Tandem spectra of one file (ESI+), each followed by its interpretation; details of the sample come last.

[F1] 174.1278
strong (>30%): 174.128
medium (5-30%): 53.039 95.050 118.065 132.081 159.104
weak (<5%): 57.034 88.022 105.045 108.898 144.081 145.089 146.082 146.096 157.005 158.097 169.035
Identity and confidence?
Likely formula C12H15N ([M+H]+, ion C12H16N+). tR 4.8 min.
Structure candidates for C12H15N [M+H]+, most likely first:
  2,2,4-Trimethyl-1,2-dihydroquinoline, CC1=CC(C)(C)Nc2ccccc21, p=0.23
  not listed, p=0.77

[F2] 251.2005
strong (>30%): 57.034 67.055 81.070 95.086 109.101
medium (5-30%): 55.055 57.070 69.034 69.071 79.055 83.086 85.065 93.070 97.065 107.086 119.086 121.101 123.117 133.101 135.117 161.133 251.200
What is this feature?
The ion is C16H27O2+. Class: Fatty Acyls. tR 4.8 min.

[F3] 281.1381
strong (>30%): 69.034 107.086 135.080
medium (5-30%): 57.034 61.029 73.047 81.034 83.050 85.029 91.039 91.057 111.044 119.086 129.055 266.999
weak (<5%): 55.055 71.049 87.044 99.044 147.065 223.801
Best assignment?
The ion is C15H21O5+. tR 4.9 min.
Structure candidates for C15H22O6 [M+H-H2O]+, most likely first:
  Cc1ccc(C2OC(CO)C(O)C(C(O)CO)O2)cc1C, p=0.27
  Cc1ccc(C2OCC(O)C(C(O)C(O)CO)O2)cc1C, p=0.09
  Cc1ccc(C2OCC(O)C(C(O)C(O)CO)O2)c(C)c1, p=0.07
  not listed, p=0.57

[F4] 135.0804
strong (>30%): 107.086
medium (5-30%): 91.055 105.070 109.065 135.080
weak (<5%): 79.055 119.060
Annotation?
The ion is C9H11O+. Class: Benzene and substituted derivatives. tR 4.9 min.

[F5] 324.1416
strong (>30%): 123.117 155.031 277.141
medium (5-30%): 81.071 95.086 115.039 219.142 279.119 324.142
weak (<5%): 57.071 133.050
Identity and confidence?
Likely formula C14H23NO6 ([M+Na]+, ion C14H23NNaO6+). Class: Fatty Acyls. tR 5.0 min.

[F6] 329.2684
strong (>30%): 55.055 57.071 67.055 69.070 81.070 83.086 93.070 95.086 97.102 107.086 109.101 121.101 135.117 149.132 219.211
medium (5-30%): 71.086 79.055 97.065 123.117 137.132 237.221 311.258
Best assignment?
[M+H]+ of MG 16:1, C19H36O4. tR 5.0 min.

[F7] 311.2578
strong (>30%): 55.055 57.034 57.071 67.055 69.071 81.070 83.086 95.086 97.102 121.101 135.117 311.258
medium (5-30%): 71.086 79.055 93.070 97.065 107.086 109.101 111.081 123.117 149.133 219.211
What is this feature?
The ion is C19H35O3+. Class: Glycerolipids. Co-elutes with F6, which gives this ion as a fragment: possibly formed in the source. tR 5.0 min.

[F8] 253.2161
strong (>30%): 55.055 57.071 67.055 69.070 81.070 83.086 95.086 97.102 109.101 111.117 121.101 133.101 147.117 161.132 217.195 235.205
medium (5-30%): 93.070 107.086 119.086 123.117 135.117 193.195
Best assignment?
The ion is C16H29O2+. Class: Fatty Acyls. tR 5.0 min.

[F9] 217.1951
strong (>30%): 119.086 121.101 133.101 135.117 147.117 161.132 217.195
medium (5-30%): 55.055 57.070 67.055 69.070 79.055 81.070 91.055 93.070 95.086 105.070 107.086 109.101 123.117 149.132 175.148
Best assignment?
The ion is C16H25+. tR 5.0 min.

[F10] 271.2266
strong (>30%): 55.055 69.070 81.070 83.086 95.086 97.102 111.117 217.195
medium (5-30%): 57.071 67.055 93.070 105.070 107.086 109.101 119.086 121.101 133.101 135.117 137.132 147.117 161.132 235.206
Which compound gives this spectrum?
The ion is C16H31O3+. tR 5.0 min.

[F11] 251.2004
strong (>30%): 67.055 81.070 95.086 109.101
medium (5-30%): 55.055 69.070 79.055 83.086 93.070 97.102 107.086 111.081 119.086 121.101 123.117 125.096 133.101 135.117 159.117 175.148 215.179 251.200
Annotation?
The ion is C16H27O2+. Class: Fatty Acyls. tR 5.2 min.

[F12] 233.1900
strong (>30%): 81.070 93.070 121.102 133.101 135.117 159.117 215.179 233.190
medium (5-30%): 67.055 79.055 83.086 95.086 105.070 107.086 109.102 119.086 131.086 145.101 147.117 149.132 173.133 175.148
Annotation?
The ion is C16H25O+. tR 5.2 min.

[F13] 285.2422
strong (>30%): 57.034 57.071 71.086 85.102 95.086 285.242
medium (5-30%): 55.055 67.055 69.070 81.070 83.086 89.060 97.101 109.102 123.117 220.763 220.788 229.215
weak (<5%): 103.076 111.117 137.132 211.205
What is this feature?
The ion is C17H33O3+. Class: Glycerolipids. tR 5.2 min.

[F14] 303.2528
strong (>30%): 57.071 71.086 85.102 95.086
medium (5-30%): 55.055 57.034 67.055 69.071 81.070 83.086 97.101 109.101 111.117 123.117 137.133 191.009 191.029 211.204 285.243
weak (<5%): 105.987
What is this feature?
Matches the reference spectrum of MG 14:0: C17H34O4, ion [M+H]+. Class: monoacylglycerol. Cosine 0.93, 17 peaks. tR 5.2 min.

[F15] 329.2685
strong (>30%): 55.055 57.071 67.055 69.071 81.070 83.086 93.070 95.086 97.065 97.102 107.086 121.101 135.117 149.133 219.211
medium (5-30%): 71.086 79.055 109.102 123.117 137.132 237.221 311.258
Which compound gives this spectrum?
[M+H]+ of MG 16:1, C19H36O4. tR 5.3 min.

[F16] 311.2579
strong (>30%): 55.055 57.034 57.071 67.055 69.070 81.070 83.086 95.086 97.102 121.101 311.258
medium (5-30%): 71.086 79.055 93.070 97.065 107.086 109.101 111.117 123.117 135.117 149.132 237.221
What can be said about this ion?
The ion is C19H35O3+. Class: Glycerolipids. May be an in-source fragment of F15. tR 5.3 min.

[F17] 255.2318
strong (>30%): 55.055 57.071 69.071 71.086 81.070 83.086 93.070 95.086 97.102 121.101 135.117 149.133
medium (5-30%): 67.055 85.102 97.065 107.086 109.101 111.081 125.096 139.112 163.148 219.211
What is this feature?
The ion is C16H31O2+. Class: Fatty Acyls. tR 5.3 min.

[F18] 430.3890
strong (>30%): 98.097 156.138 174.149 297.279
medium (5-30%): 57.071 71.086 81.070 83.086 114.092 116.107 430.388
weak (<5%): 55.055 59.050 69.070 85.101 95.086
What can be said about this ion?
Likely formula C25H51NO4 ([M+H]+, ion C25H52NO4+). Class: Fatty Acyls. tR 5.3 min.
Structure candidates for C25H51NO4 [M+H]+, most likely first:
  CCCCCCCCCCCCCCCC(=O)OC(C)CN(CC(C)O)CC(C)O (in silico), p=0.19
  not listed, p=0.81

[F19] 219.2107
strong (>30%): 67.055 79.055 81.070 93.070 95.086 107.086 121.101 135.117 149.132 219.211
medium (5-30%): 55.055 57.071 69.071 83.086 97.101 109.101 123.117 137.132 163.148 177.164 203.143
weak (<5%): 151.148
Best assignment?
The ion is C16H27+. Possibly an in-source product of F15. tR 5.4 min.

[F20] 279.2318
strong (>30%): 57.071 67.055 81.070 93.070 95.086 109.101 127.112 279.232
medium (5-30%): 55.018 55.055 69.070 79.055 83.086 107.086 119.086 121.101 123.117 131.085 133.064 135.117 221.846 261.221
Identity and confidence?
The ion is C18H31O2+. Class: Fatty Acyls. tR 5.4 min.

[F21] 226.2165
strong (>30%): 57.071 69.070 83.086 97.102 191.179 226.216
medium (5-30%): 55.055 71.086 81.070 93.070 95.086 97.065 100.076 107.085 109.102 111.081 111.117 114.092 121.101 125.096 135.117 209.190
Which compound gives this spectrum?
The ion is C14H28NO+. Class: Fatty Acyls. tR 5.4 min.

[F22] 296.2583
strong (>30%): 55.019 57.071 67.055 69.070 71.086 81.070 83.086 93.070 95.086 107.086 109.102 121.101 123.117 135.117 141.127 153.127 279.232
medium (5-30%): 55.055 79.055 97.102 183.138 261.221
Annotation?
The ion is C18H34NO2+. tR 5.4 min.

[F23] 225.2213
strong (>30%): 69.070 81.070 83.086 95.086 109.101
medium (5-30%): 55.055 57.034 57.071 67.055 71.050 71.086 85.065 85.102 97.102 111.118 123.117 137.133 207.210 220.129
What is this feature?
The ion is C15H29O+. tR 5.4 min.

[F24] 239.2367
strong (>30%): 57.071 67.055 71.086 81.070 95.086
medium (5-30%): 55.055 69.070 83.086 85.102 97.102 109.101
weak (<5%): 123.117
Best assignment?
The ion is C16H31O+. Class: Fatty Acyls. tR 5.5 min.

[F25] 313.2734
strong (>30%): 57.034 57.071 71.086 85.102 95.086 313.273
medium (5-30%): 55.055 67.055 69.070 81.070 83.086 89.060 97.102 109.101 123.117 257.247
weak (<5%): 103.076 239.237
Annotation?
The ion is C19H37O3+. Class: Glycerolipids. tR 5.5 min.

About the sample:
Species: Synechococcus elongatus
MS platform: Q Exactive HF
Treatment: no protein control
Extract: ethyl acetate, resuspended in 50% methanol
Genotype: cutA knockout
Material: cell extract
Data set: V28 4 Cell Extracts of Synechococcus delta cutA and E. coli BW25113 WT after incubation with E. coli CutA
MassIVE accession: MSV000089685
